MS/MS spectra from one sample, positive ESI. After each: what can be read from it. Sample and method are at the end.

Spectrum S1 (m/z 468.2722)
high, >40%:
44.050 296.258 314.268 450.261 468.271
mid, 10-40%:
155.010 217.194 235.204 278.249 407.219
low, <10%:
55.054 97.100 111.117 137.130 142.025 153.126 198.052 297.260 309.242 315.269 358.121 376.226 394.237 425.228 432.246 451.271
C21H43NO8P+ fits the precursor and fragments; [M+H]+ of C21H42NO8P. Structure not assigned.
Peaks: 44.050 C2H6N+; 55.054 C4H7+; 97.100 C7H13+; 111.117 C8H15+; 142.025 C2H9NO4P+; 153.126 C10H17O+; 155.010 C3H8O5P+; 198.052 C5H13NO5P+; 217.194 C16H25+; 235.204 C16H27O+; 296.258 C18H34NO2+; 309.242 C19H33O3+; 314.268 C18H36NO3+; 376.226 C18H35NO5P+ (loss of C3H8O3); 407.219 C19H36O7P+ (loss of C2H7NO); 425.228 C19H38O8P+ (loss of C2H5N); 450.261 C21H41NO7P+ (loss of H2O); 468.271 precursor

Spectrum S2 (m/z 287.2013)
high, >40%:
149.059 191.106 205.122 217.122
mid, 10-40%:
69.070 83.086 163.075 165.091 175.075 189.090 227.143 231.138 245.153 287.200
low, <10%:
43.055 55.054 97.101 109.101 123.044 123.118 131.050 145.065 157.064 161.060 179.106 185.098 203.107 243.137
Ion formula C19H27O2+; adduct and structure open. Likely class: Prenol lipids.
Peaks: 43.055 C3H7+; 55.054 C4H7+; 69.070 C5H9+; 83.086 C6H11+; 97.101 C7H13+; 109.101 C8H13+; 123.044 C7H7O2+; 123.118 C9H15+; 145.065 C10H9O+; 149.059 C9H9O2+; 157.064 C11H9O+; 161.060 C10H9O2+; 163.075 C10H11O2+; 165.091 C10H13O2+; 175.075 C11H11O2+; 179.106 C11H15O2+; 189.090 C12H13O2+ (loss of C7H14); 191.106 C12H15O2+ (loss of C7H12); 203.107 C13H15O2+ (loss of C6H12); 205.122 C13H17O2+ (loss of C6H10); 217.122 C14H17O2+ (loss of C5H10); 227.143 C16H19O+ (loss of C3H8O); 231.138 C15H19O2+ (loss of C4H8); 243.137 C16H19O2+ (loss of C3H8); 245.153 C16H21O2+ (loss of C3H6); 287.200 precursor

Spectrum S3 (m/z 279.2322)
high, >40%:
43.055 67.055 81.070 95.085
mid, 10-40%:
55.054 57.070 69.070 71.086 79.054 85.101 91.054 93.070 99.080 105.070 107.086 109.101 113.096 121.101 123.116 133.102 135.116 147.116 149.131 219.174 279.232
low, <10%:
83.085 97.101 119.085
Ion formula C18H31O2+; adduct and structure open.
Peaks: 43.055 C3H7+; 55.054 C4H7+; 57.070 C4H9+; 67.055 C5H7+; 69.070 C5H9+; 71.086 C5H11+; 79.054 C6H7+; 81.070 C6H9+; 83.085 C6H11+; 85.101 C6H13+; 91.054 C7H7+; 93.070 C7H9+; 95.085 C7H11+; 97.101 C7H13+; 99.080 C6H11O+; 105.070 C8H9+; 107.086 C8H11+; 109.101 C8H13+; 113.096 C7H13O+; 119.085 C9H11+; 121.101 C9H13+; 123.116 C9H15+; 133.102 C10H13+; 135.116 C10H15+; 147.116 C11H15+; 219.174 C15H23O+ (loss of C3H8O); 279.232 precursor

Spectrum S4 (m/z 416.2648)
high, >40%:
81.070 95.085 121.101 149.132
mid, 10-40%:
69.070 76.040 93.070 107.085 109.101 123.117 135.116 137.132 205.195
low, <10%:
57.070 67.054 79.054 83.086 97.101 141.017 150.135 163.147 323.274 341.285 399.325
Ion C21H38NO7+, likely [M+NH4]+ of C21H34O7; structure open.
Structure candidates for C21H34O7 [M+NH4]+, most likely first: CC(C)=CCCC(C)=CCCC(C)=CCOC1OC(C(=O)O)C(O)C(O)C1O: 17%; not listed: 83%
Peaks: 57.070 C4H9+; 67.054 C5H7+; 69.070 C5H9+; 79.054 C6H7+; 81.070 C6H9+; 83.086 C6H11+; 93.070 C7H9+; 95.085 C7H11+; 97.101 C7H13+; 107.085 C8H11+; 109.101 C8H13+; 121.101 C9H13+; 123.117 C9H15+; 135.116 C10H15+; 137.132 C10H17+; 141.017 C6H5O4+; 149.132 C11H17+; 205.195 C15H25+

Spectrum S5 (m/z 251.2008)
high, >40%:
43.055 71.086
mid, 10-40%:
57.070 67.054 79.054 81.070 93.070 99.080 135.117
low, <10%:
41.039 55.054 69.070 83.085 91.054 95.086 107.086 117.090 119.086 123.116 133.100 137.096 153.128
Ion C16H27O2+, likely [M+H]+ of C16H26O2; structure open.
Structure candidates for C16H26O2 [M+H]+, most likely first: hexadeca-7,9-diene-6,11-dione, CCCCCC(=O)C=CC=CC(=O)CCCCC: 11%; (6,6-dimethyl-2-bicyclo[3.1.1]hept-2-enyl)methyl hexanoate, CCCCCC(=O)OCC1=CCC2CC1C2(C)C: 7%; not listed: 82%
Peaks: 41.039 C3H5+; 43.055 C3H7+; 55.054 C4H7+; 57.070 C4H9+; 67.054 C5H7+; 69.070 C5H9+; 71.086 C5H11+; 79.054 C6H7+; 81.070 C6H9+; 83.085 C6H11+; 91.054 C7H7+; 93.070 C7H9+; 95.086 C7H11+; 99.080 C6H11O+; 107.086 C8H11+; 119.086 C9H11+; 123.116 C9H15+; 135.117 C10H15+; 137.096 C9H13O+; 153.128 C10H17O+ (loss of C6H10O)

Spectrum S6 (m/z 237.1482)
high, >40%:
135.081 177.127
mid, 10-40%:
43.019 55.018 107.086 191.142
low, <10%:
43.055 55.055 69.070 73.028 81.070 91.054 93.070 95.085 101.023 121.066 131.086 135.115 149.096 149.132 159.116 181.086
Ion formula C14H21O3+; adduct and structure open.
Peaks: 43.019 C2H3O+; 43.055 C3H7+; 55.018 C3H3O+; 55.055 C4H7+; 69.070 C5H9+; 73.028 C3H5O2+; 81.070 C6H9+; 91.054 C7H7+; 93.070 C7H9+; 95.085 C7H11+; 101.023 C4H5O3+; 107.086 C8H11+; 121.066 C8H9O+; 131.086 C10H11+; 135.081 C9H11O+; 149.096 C10H13O+ (loss of C4H8O2); 149.132 C11H17+ (loss of C3H4O3); 159.116 C12H15+ (loss of C2H6O3); 177.127 C12H17O+ (loss of C2H4O2); 181.086 C10H13O3+ (loss of C4H8)

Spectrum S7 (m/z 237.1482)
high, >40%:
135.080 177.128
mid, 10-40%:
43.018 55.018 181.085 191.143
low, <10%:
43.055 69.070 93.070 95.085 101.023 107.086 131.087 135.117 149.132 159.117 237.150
Ion formula C14H21O3+; adduct and structure open.
Peaks: 43.018 C2H3O+; 43.055 C3H7+; 55.018 C3H3O+; 69.070 C5H9+; 93.070 C7H9+; 95.085 C7H11+; 101.023 C4H5O3+; 107.086 C8H11+; 135.080 C9H11O+; 135.117 C10H15+; 149.132 C11H17+ (loss of C3H4O3); 159.117 C12H15+ (loss of C2H6O3); 177.128 C12H17O+ (loss of C2H4O2); 191.143 C13H19O+ (loss of CH2O2); 237.150 precursor

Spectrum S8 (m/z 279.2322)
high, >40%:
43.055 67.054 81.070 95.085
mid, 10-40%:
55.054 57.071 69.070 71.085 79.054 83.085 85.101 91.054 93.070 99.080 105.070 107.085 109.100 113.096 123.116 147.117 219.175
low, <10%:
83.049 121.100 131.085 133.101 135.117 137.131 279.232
Ion formula C18H31O2+; adduct and structure open.
Peaks: 43.055 C3H7+; 55.054 C4H7+; 57.071 C4H9+; 67.054 C5H7+; 69.070 C5H9+; 71.085 C5H11+; 79.054 C6H7+; 81.070 C6H9+; 83.049 C5H7O+; 83.085 C6H11+; 85.101 C6H13+; 91.054 C7H7+; 93.070 C7H9+; 95.085 C7H11+; 99.080 C6H11O+; 105.070 C8H9+; 107.085 C8H11+; 109.100 C8H13+; 113.096 C7H13O+; 121.100 C9H13+; 123.116 C9H15+; 131.085 C10H11+; 133.101 C10H13+; 135.117 C10H15+; 147.117 C11H15+; 219.175 C15H23O+ (loss of C3H8O); 279.232 precursor

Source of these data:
Organism: Homo sapiens
Mass spectrometer: 6545 Q-TOF LC/MS
Dose: 30 uL injection
Data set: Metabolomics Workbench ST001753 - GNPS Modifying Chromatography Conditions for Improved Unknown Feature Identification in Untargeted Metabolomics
